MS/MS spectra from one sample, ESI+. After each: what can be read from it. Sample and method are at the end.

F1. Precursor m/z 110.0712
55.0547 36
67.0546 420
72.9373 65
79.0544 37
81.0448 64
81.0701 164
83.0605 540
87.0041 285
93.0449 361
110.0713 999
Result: Ion C5H8N3+, likely [M+H]+ of C5H7N3; structure open. Estimated probability 0.98. RT = 3.4 min.
Candidates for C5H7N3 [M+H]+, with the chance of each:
- 3,4-diaminopyridine, N=c1cc[nH]cc1N: 0.21
- 2-(1H-imidazol-5-yl)ethenamine, NC=Cc1cnc[nH]1: 0.07
- something else: 0.72
Peak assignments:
- 55.0547: C4H7+ loss of CHN3
- 81.0448: C4H5N2+ loss of CH3N
- 83.0605: C4H7N2+ loss of HCN
- 93.0449: C5H5N2+ loss of NH3
- 110.0713: C5H8N3+ (precursor)

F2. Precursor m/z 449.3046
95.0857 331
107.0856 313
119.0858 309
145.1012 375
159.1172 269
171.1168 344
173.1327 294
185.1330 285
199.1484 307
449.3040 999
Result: Ion formula C30H41O3+; adduct and structure open. Estimated probability 1.00. RT = 5.1 min.
Peak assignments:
- 95.0857: C7H11+
- 107.0856: C8H11+
- 119.0858: C9H11+
- 145.1012: C11H13+
- 159.1172: C12H15+
- 171.1168: C13H15+
- 173.1327: C13H17+
- 185.1330: C14H17+
- 199.1484: C15H19+
- 449.3040: C30H41O3+ (precursor)

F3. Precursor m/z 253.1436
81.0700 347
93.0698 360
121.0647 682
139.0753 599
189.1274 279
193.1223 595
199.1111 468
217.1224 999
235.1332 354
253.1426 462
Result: Ion formula C14H21O4+; adduct and structure open. Estimated probability 1.00. RT = 3.2 min.
Peak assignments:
- 81.0700: C6H9+ loss of C8H12O4
- 93.0698: C7H9+ loss of C7H12O4
- 121.0647: C8H9O+ loss of C6H12O3
- 139.0753: C8H11O2+ loss of C6H10O2
- 189.1274: C13H17O+ loss of CH2O2 + H2O
- 193.1223: C12H17O2+ loss of C2H4O2
- 199.1111: C14H15O+ loss of 3 H2O
- 217.1224: C14H17O2+ loss of 2 H2O
- 235.1332: C14H19O3+ loss of H2O
- 253.1426: C14H21O4+ (precursor)

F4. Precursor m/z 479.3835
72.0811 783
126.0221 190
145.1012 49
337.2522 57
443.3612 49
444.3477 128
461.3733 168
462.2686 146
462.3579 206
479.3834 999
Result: Ion formula C28H51N2O4+; adduct and structure open. Likely class: Steroids and steroid derivatives. Estimated probability 1.00. RT = 3.6 min.
Peak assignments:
- 72.0811: C4H10N+
- 145.1012: C11H13+
- 444.3477: C28H46NO3+ loss of H2O + NH3
- 461.3733: C28H49N2O3+ loss of H2O
- 462.3579: C28H48NO4+ loss of NH3
- 479.3834: C28H51N2O4+ (precursor)

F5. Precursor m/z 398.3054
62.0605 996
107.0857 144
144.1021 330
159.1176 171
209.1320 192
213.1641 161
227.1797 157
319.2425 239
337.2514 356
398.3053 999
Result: Ion formula C26H40NO2+; adduct and structure open. Likely class: Steroids and steroid derivatives. Estimated probability 0.90. RT = 3.9 min.
Peak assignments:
- 62.0605: C2H8NO+
- 107.0857: C8H11+
- 144.1021: C7H14NO2+
- 159.1176: C12H15+
- 209.1320: C16H17+ loss of C10H23NO2
- 213.1641: C16H21+ loss of C10H19NO2
- 227.1797: C17H23+ loss of C9H17NO2
- 319.2425: C24H31+ loss of C2H9NO2
- 337.2514: C24H33O+ loss of C2H7NO
- 398.3053: C26H40NO2+ (precursor)

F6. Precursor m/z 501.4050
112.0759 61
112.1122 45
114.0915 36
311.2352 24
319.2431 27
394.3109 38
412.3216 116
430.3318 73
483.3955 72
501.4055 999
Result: Ion formula C31H53N2O3+; adduct and structure open. Estimated probability 0.92. RT = 4.0 min.
Peak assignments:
- 112.0759: C6H10NO+
- 112.1122: C7H14N+
- 114.0915: C6H12NO+
- 412.3216: C27H42NO2+ loss of C4H11NO
- 430.3318: C27H44NO3+ loss of C4H9N
- 483.3955: C31H51N2O2+ loss of H2O
- 501.4055: C31H53N2O3+ (precursor)

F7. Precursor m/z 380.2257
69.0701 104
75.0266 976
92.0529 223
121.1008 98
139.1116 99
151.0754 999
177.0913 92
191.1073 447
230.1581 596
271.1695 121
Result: Ion C21H34NO3S+, likely [M+H]+ of C21H33NO3S; structure open. Likely class: Benzopyrans. Estimated probability 0.98. RT = 5.4 min.
Candidates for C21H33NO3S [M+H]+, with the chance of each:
- CSCCNC(=O)C(C)CCCC1(C)CCc2cc(O)c(C)c(C)c2O1 (in silico): 0.21
- something else: 0.79
Peak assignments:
- 69.0701: C5H9+
- 75.0266: C3H7S+
- 92.0529: C3H10NS+
- 121.1008: C9H13+
- 139.1116: C9H15O+
- 151.0754: C9H11O2+
- 177.0913: C11H13O2+
- 191.1073: C12H15O2+ loss of C9H19NOS
- 230.1581: C12H24NOS+ loss of C9H10O2
- 271.1695: C18H23O2+ loss of C3H11NOS

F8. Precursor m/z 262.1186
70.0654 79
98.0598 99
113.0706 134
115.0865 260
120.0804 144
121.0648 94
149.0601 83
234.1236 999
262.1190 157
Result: Tentative composition C13H16N3O3+. Estimated probability 0.66. RT = 2.3 min.
Peak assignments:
- 70.0654: C4H8N+ loss of C9H8N2O3
- 98.0598: C5H8NO+ loss of C8H8N2O2
- 113.0706: C5H9N2O+ loss of C8H7NO2
- 115.0865: C5H11N2O+ loss of C8H5NO2
- 120.0804: C8H10N+ loss of C5H6N2O3
- 121.0648: C8H9O+ loss of C5H7N3O2
- 149.0601: C9H9O2+ loss of C4H7N3O
- 234.1236: C12H16N3O2+ loss of CO
- 262.1190: C13H16N3O3+ (precursor)

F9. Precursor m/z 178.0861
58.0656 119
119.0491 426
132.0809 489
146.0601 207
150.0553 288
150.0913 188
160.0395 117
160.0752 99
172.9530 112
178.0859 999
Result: Ion formula C10H12NO2+; adduct and structure open. Estimated probability 1.00. RT = 0.5 min.
Peak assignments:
- 58.0656: C3H8N+ loss of C7H4O2
- 119.0491: C8H7O+ loss of C2H5NO
- 132.0809: C9H10N+ loss of CH2O2
- 146.0601: C9H8NO+ loss of CH4O
- 150.0553: C8H8NO2+ loss of C2H4
- 150.0913: C9H12NO+ loss of CO
- 160.0752: C10H10NO+ loss of H2O
- 178.0859: C10H12NO2+ (precursor)

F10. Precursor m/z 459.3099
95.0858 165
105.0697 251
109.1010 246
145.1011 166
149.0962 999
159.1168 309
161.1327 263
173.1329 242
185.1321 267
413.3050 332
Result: Ion formula C28H43O5+; adduct and structure open. Estimated probability 1.00. RT = 4.6 min.
Peak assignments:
- 95.0858: C7H11+
- 105.0697: C8H9+
- 109.1010: C8H13+
- 145.1011: C11H13+
- 149.0962: C10H13O+
- 159.1168: C12H15+
- 161.1327: C12H17+
- 173.1329: C13H17+
- 185.1321: C14H17+
- 413.3050: C27H41O3+ loss of CH2O2

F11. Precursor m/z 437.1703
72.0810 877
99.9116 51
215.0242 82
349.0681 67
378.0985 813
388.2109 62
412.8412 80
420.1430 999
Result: Tentative composition C24H25N2O6+. Estimated probability 0.82. RT = 3.4 min.
Peak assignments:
- 72.0810: C4H10N+
- 378.0985: C21H16NO6+ loss of C3H9N
- 420.1430: C24H22NO6+ loss of NH3

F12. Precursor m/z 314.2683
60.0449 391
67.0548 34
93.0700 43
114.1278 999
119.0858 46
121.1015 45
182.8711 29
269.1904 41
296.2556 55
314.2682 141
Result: Ion formula C18H36NO3+; adduct and structure open. Estimated probability 0.97. RT = 4.5 min.
Peak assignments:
- 60.0449: C2H6NO+
- 93.0700: C7H9+
- 114.1278: C7H16N+
- 119.0858: C9H11+ loss of C9H25NO3
- 121.1015: C9H13+ loss of C9H23NO3
- 314.2682: C18H36NO3+ (precursor)

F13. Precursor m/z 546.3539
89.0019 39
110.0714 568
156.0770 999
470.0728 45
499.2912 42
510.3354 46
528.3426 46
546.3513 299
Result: Ion C30H48N3O6+, likely [M+H]+ of C30H47N3O6; structure open. Estimated probability 0.99. RT = 4.0 min.
Candidates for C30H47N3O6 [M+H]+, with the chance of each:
- His-CA, CC(CCC(=O)NC(Cc1cnc[nH]1)C(=O)O)C1CCC2C3C(O)CC4CC(O)CCC4(C)C3CC(O)C12C: 0.14
- His-bMCA, CC(CCC(=O)NC(Cc1cnc[nH]1)C(=O)O)C1CCC2C3C(O)C(O)C4CC(O)CCC4(C)C3CCC12C (in silico): 0.08
- something else: 0.78
Peak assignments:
- 110.0714: C5H8N3+
- 156.0770: C6H10N3O2+
- 528.3426: C30H46N3O5+ loss of H2O
- 546.3513: C30H48N3O6+ (precursor)

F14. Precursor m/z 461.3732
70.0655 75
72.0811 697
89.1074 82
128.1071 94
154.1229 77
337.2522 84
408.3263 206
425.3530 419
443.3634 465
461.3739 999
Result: [M+H-H2O]+ of C28H50N2O4: Putrescine-CA, CC(CCC(=O)NCCCCN)C1CCC2C3C(O)CC4CC(O)CCC4(C)C3CC(O)C12C, or an isomer much like it. Estimated probability 0.91. RT = 3.9 min.
Candidates, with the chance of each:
- Putrescine-CA, CC(CCC(=O)NCCCCN)C1CCC2C3C(O)CC4CC(O)CCC4(C)C3CC(O)C12C as [M+H-H2O]+: 0.41
- CC(CCC(=O)NCCCCN)C1CCC2C3CCC4CC(=O)CCC4(C)C3CC(O)C12C as [M+H]+ (in silico): 0.03
- something else: 0.56
Peak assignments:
- 70.0655: C4H8N+
- 72.0811: C4H10N+
- 89.1074: C4H13N2+
- 128.1071: C7H14NO+
- 154.1229: C9H16NO+
- 408.3263: C28H42NO+ loss of 2 H2O + NH3
- 425.3530: C28H45N2O+ loss of 2 H2O
- 443.3634: C28H47N2O2+ loss of H2O
- 461.3739: C28H49N2O3+ (precursor)

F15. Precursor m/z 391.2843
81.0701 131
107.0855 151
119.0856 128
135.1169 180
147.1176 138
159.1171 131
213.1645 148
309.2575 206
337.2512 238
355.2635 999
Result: [M+H-H2O]+ of cholic acid (C24H40O5); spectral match. CC(CCC(=O)O)C1CCC2C3C(O)CC4CC(O)CCC4(C)C3CC(O)C12C. Compound class: Lipids and lipid-like molecules / Steroids and steroid derivatives. RT = 4.2 min.
Peak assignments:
- 81.0701: C6H9+
- 107.0855: C8H11+
- 119.0856: C9H11+
- 135.1169: C10H15+
- 147.1176: C11H15+
- 159.1171: C12H15+
- 213.1645: C16H21+ loss of C8H18O4
- 309.2575: C23H33+ loss of CH6O4
- 355.2635: C24H35O2+ loss of 2 H2O

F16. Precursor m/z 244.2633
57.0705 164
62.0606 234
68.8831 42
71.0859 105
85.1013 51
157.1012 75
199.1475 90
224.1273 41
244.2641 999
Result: Ion C15H34NO+, likely [M+H]+ of C15H33NO; structure open. Estimated probability 0.95. RT = 5.3 min.
Candidates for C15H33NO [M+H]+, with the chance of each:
- 2-(tridecan-2-ylamino)ethanol, CCCCCCCCCCCC(C)NCCO: 0.15
- something else: 0.85
Peak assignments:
- 57.0705: C4H9+ loss of C11H25NO
- 62.0606: C2H8NO+ loss of C13H26
- 71.0859: C5H11+ loss of C10H23NO
- 85.1013: C6H13+ loss of C9H21NO
- 244.2641: C15H34NO+ (precursor)

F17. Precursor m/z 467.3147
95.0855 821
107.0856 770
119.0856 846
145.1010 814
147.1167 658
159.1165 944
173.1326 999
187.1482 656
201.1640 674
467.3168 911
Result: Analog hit: Asiatic Acid | CC1CCC2(C(=O)O)CCC3(C)C(=CCC4C5(C)CC(O)C(O)C(C)(CO)C5CCC43C)C2C1C | [M+H-H2O]+ | delta -4.0313 | -H4. That gives C30H43O4+. The link is tentative. RT = 4.6 min.
Peak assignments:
- 95.0855: C7H11+
- 107.0856: C8H11+
- 119.0856: C9H11+
- 145.1010: C11H13+
- 147.1167: C11H15+
- 159.1165: C12H15+
- 173.1326: C13H17+
- 187.1482: C14H19+
- 201.1640: C15H21+
- 467.3168: C30H43O4+ (precursor)

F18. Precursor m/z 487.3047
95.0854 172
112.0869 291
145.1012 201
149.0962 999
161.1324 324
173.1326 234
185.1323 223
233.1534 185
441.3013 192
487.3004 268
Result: Ion formula C29H43O6+; adduct and structure open. Estimated probability 1.00. RT = 4.6 min.
Peak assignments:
- 95.0854: C7H11+
- 145.1012: C11H13+
- 149.0962: C10H13O+
- 161.1324: C12H17+
- 173.1326: C13H17+
- 185.1323: C14H17+
- 233.1534: C15H21O2+
- 441.3013: C28H41O4+ loss of CH2O2
- 487.3004: C29H43O6+ (precursor)

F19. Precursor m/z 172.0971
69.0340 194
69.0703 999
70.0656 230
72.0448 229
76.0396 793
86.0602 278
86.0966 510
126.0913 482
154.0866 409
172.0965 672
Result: Ion C8H14NO3+, likely [M+H]+ of C8H13NO3; structure open. Likely class: Carboxylic acids and derivatives. Estimated probability 0.84. RT = 0.5 min.
Peak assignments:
- 69.0340: C4H5O+ loss of C4H9NO2
- 69.0703: C5H9+ loss of C3H5NO3
- 70.0656: C4H8N+ loss of C4H6O3
- 72.0448: C3H6NO+ loss of C5H8O2
- 76.0396: C2H6NO2+ loss of C6H8O
- 86.0602: C4H8NO+ loss of C4H6O2
- 86.0966: C5H12N+ loss of C3H2O3
- 126.0913: C7H12NO+ loss of CH2O2
- 154.0866: C8H12NO2+ loss of H2O
- 172.0965: C8H14NO3+ (precursor)

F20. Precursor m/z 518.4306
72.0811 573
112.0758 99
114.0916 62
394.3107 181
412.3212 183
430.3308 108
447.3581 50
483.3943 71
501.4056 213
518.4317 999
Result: Ion formula C31H56N3O3+; adduct and structure open. Likely class: Steroids and steroid derivatives. Estimated probability 0.99. RT = 3.7 min.
Peak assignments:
- 72.0811: C4H10N+
- 112.0758: C6H10NO+
- 114.0916: C6H12NO+
- 430.3308: C27H44NO3+ loss of C4H12N2
- 447.3581: C27H47N2O3+ loss of C4H9N
- 483.3943: C31H51N2O2+ loss of H2O + NH3
- 501.4056: C31H53N2O3+ loss of NH3
- 518.4317: C31H56N3O3+ (precursor)

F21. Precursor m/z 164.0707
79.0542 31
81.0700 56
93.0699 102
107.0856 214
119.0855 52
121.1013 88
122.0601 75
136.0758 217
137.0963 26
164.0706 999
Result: Ion formula C9H10NO2+; adduct and structure open. Estimated probability 0.91. RT = 2.6 min.
Candidates, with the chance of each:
- Tyrosine, NC(Cc1ccc(O)cc1)C(=O)O as [M+H-H2O]+: 0.11
- 4-methyl-3a,7a-dihydroisoindole-1,3-dione, CC1=CC=CC2C(=O)NC(=O)C12 as [M+H]+: 0.04
- something else: 0.85
Peak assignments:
- 79.0542: C6H7+ loss of C3H3NO2
- 81.0700: C6H9+ loss of C3HNO2
- 93.0699: C7H9+ loss of C2HNO2
- 122.0601: C7H8NO+ loss of C2H2O
- 136.0758: C8H10NO+ loss of CO
- 164.0706: C9H10NO2+ (precursor)

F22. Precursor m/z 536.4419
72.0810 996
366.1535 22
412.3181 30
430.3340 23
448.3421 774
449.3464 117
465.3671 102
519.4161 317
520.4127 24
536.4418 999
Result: Ion formula C31H58N3O4+; adduct and structure open. Estimated probability 0.99. RT = 3.3 min.
Peak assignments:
- 72.0810: C4H10N+
- 448.3421: C27H46NO4+ loss of C4H12N2
- 465.3671: C27H49N2O4+ loss of C4H9N
- 519.4161: C31H55N2O4+ loss of NH3
- 536.4418: C31H58N3O4+ (precursor)

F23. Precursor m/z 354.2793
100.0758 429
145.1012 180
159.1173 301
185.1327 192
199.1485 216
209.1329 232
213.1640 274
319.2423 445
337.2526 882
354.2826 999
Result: Unknown. RT = 4.0 min

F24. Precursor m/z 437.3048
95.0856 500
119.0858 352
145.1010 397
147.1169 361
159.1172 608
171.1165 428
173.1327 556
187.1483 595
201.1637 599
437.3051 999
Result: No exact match. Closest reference: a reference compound, C=C(C)C1CCC2(C(=O)O)CCC3(C)C(CCC4C5(C)CCC(=O)C(C)(C)C5C(O)CC43C)C12 ([M+H-H2O]+ 453.3363), shifted by -16.0313 (-CH4). That gives C29H41O3+. The link is tentative. RT = 5.4 min.
Peak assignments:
- 119.0858: C9H11+
- 145.1010: C11H13+
- 147.1169: C11H15+
- 159.1172: C12H15+
- 171.1165: C13H15+
- 173.1327: C13H17+
- 187.1483: C14H19+
- 201.1637: C15H21+
- 437.3051: C29H41O3+ (precursor)

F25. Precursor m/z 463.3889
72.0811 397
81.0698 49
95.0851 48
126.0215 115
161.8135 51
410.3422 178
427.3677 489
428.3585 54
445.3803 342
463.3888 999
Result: Ion C28H51N2O3+, likely [M+H]+ of C28H50N2O3; structure open. Estimated probability 0.96. RT = 4.6 min.
Peak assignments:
- 72.0811: C4H10N+
- 81.0698: C6H9+
- 95.0851: C7H11+
- 410.3422: C28H44NO+ loss of 2 H2O + NH3
- 427.3677: C28H47N2O+ loss of 2 H2O
- 445.3803: C28H49N2O2+ loss of H2O
- 463.3888: C28H51N2O3+ (precursor)

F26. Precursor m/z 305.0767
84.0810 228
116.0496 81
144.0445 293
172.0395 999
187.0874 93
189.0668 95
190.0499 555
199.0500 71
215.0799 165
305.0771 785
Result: Ion C14H13N2O6+, likely [M+H]+ of C14H12N2O6; structure open. Likely class: Carboxylic acids and derivatives. Estimated probability 0.97. RT = 0.6 min.
Candidates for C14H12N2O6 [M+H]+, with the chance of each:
- 2-(2-oxo-1,2-dihydroquinoline-4-carboxamido)succinic acid, O=C(O)CC(NC(=O)c1cc(O)nc2ccccc12)C(=O)O: 0.25
- something else: 0.75
Peak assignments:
- 116.0496: C8H6N+ loss of C6H7NO6
- 144.0445: C9H6NO+ loss of C5H7NO5
- 172.0395: C10H6NO2+ loss of C4H7NO4
- 187.0874: C11H11N2O+ loss of C3H2O5
- 189.0668: C10H9N2O2+ loss of C4H4O4
- 190.0499: C10H8NO3+ loss of C4H5NO3
- 199.0500: C11H7N2O2+ loss of C3H6O4
- 305.0771: C14H13N2O6+ (precursor)

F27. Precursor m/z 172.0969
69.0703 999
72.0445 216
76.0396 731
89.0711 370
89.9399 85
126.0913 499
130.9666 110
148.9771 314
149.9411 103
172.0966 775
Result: Ion formula C8H14NO3+; adduct and structure open. Estimated probability 1.00. RT = 2.0 min.
Peak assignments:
- 69.0703: C5H9+ loss of C3H5NO3
- 72.0445: C3H6NO+ loss of C5H8O2
- 76.0396: C2H6NO2+ loss of C6H8O
- 126.0913: C7H12NO+ loss of CH2O2
- 172.0966: C8H14NO3+ (precursor)

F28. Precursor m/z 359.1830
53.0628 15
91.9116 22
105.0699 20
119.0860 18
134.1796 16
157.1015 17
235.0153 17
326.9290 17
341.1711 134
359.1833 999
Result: Ion formula C19H28NaO5+; adduct and structure open. Estimated probability 0.93. RT = 4.9 min.
Peak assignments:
- 105.0699: C8H9+
- 119.0860: C9H11+
- 157.1015: C12H13+
- 341.1711: C19H26NaO4+ loss of H2O
- 359.1833: C19H28NaO5+ (precursor)

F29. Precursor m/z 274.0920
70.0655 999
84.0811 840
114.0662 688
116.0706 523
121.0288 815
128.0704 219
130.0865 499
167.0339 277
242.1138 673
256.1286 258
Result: Tentative composition C11H16NO7+. Estimated probability 0.84. RT = 0.4 min.
Candidates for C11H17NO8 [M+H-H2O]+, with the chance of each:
- 5-N-Acetyl-2-deoxy-2,3-didehydro-neuraminic acid, CC(=O)NC1C(O)C=C(C(=O)O)OC1C(O)C(O)CO: 0.27
- something else: 0.73
Peak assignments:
- 70.0655: C4H8N+
- 84.0811: C5H10N+ loss of C6H6O7
- 116.0706: C5H10NO2+ loss of C6H6O5
- 121.0288: C7H5O2+ loss of C4H11NO5
- 128.0704: C6H10NO2+ loss of C5H6O5
- 130.0865: C6H12NO2+ loss of C5H4O5
- 167.0339: C8H7O4+ loss of C3H9NO3

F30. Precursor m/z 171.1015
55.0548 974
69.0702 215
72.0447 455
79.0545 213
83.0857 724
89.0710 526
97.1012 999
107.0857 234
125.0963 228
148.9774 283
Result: Ion formula C9H15O3+; adduct and structure open. Likely class: Lactones. Estimated probability 1.00. RT = 5.6 min.
Peak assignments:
- 55.0548: C4H7+ loss of C5H8O3
- 69.0702: C5H9+ loss of C4H6O3
- 79.0545: C6H7+ loss of C3H8O3
- 83.0857: C6H11+ loss of C3H4O3
- 97.1012: C7H13+ loss of C2H2O3
- 107.0857: C8H11+ loss of CH2O2 + H2O
- 125.0963: C8H13O+ loss of CH2O2

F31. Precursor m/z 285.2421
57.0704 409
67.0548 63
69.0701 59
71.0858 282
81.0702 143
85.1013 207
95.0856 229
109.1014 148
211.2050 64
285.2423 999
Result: Ion formula C17H33O3+; adduct and structure open. Likely class: Glycerolipids. Estimated probability 1.00. RT = 5.6 min.
Peak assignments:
- 57.0704: C4H9+
- 67.0548: C5H7+
- 69.0701: C5H9+
- 71.0858: C5H11+
- 81.0702: C6H9+
- 85.1013: C6H13+
- 95.0856: C7H11+ loss of C10H22O3
- 109.1014: C8H13+ loss of C9H20O3
- 211.2050: C14H27O+ loss of C3H6O2
- 285.2423: C17H33O3+ (precursor)

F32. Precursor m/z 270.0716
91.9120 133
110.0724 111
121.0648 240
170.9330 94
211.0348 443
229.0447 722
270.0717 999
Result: Best formula C10H11N3O6 as [M+H]+; not identified further. RT = 2.7 min.
Peak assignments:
- 121.0648: C8H9O+ loss of C2H3N3O5
- 211.0348: C8H7N2O5+ loss of C2H5NO
- 229.0447: C8H9N2O6+ loss of C2H3N
- 270.0717: C10H12N3O6+ (precursor)

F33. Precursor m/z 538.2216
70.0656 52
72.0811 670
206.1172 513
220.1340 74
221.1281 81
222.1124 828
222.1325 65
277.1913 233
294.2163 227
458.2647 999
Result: Ion C25H36N3O8S+, likely [M+H]+ of C25H35N3O8S; structure open. Estimated probability 0.92. RT = 2.6 min.
Peak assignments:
- 70.0656: C4H8N+
- 72.0811: C4H10N+
- 206.1172: C12H16NO2+
- 220.1340: C13H18NO2+
- 221.1281: C12H17N2O2+
- 222.1124: C12H16NO3+
- 277.1913: C16H25N2O2+
- 458.2647: C25H36N3O5+ loss of SO3

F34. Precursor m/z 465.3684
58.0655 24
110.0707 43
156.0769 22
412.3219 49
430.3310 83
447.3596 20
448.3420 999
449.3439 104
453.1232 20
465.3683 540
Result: Ion C27H49N2O4+, likely [M+H]+ of C27H48N2O4; structure open. Likely class: Steroids and steroid derivatives. Estimated probability 0.76. RT = 3.6 min.
Candidates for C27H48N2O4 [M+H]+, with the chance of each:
- CC(CCC(=O)NCCCN)C1CCC2C3C(O)C(O)C4CC(O)CCC4(C)C3CCC12C (in silico): 0.15
- CC(CCC(=O)NCCCN)C1C(O)CC2C3C(O)CC4CC(O)CCC4(C)C3CCC21C (in silico): 0.04
- something else: 0.81
Peak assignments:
- 412.3219: C27H42NO2+ loss of 2 H2O + NH3
- 430.3310: C27H44NO3+ loss of H2O + NH3
- 448.3420: C27H46NO4+ loss of NH3
- 465.3683: C27H49N2O4+ (precursor)

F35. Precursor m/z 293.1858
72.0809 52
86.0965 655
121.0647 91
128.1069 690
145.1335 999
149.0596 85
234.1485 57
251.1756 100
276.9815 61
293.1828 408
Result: Ion C16H25N2O3+, likely [M+H]+ of C16H24N2O3; structure open. Estimated probability 0.99. RT = 2.9 min.
Candidates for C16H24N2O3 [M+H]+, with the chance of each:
- CC(=O)NCCCCCNC(=O)CCc1ccccc1O (in silico): 0.14
- CC(=O)NCCCCCNC(=O)CCc1ccc(O)cc1 (in silico): 0.03
- something else: 0.83
Peak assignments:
- 72.0809: C4H10N+
- 86.0965: C5H12N+
- 121.0647: C8H9O+ loss of C8H16N2O2
- 128.1069: C7H14NO+ loss of C9H11NO2
- 145.1335: C7H17N2O+ loss of C9H8O2
- 149.0596: C9H9O2+ loss of C7H16N2O
- 234.1485: C14H20NO2+ loss of C2H5NO
- 251.1756: C14H23N2O2+ loss of C2H2O
- 293.1828: C16H25N2O3+ (precursor)

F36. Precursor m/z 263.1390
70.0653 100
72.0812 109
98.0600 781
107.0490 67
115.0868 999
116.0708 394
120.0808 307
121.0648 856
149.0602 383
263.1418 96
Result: Tentative composition C14H19N2O3+. Likely class: Carboxylic acids and derivatives. Estimated probability 0.73. RT = 2.3 min.
Peak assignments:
- 70.0653: C4H8N+ loss of C10H11NO3
- 72.0812: C4H10N+ loss of C10H9NO3
- 98.0600: C5H8NO+ loss of C9H11NO2
- 107.0490: C7H7O+ loss of C7H12N2O2
- 115.0868: C5H11N2O+ loss of C9H8O2
- 116.0708: C5H10NO2+ loss of C9H9NO
- 120.0808: C8H10N+ loss of C6H9NO3
- 121.0648: C8H9O+ loss of C6H10N2O2
- 149.0602: C9H9O2+ loss of C5H10N2O
- 263.1418: C14H19N2O3+ (precursor)

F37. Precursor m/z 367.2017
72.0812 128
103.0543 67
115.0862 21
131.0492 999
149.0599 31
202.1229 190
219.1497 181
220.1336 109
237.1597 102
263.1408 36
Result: Ion C22H27N2O3+, likely [M+H]+ of C22H26N2O3; structure open. Estimated probability 0.89. RT = 4.2 min.
Candidates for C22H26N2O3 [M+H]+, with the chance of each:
- O=C(C=Cc1ccccc1)NCCCCNC(=O)CCc1ccc(O)cc1 (in silico): 0.13
- O=C(C=Cc1ccccc1)NCCCCNC(=O)C(O)Cc1ccccc1 (in silico): 0.05
- something else: 0.82
Peak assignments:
- 72.0812: C4H10N+
- 103.0543: C8H7+
- 131.0492: C9H7O+
- 202.1229: C13H16NO+ loss of C9H11NO2
- 219.1497: C13H19N2O+ loss of C9H8O2
- 220.1336: C13H18NO2+ loss of C9H9NO
- 237.1597: C13H21N2O2+ loss of C9H6O

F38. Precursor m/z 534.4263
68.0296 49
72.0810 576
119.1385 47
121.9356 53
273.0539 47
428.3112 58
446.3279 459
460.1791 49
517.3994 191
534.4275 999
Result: Ion formula C31H56N3O4+; adduct and structure open. Likely class: Steroids and steroid derivatives. Estimated probability 1.00. RT = 3.5 min.
Peak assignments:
- 72.0810: C4H10N+
- 446.3279: C27H44NO4+ loss of C4H12N2
- 517.3994: C31H53N2O4+ loss of NH3
- 534.4275: C31H56N3O4+ (precursor)

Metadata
Organism or sample type: Mus musculus
Acquired on: Q Exactive
Study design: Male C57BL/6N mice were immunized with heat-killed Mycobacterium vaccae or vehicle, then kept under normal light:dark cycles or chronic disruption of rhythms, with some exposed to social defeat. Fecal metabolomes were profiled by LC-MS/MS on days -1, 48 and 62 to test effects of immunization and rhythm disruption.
Social defeat: SD
Time: day -1
Strain: C57BL/6N
Setting: chronic disruption of rhythms
Treatment: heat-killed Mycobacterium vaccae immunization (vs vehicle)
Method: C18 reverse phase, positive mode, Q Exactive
Material: feces
Latitude and longitude as deposited: 40.10 N, 107.25 W
Data set: ONR Primary - Stool
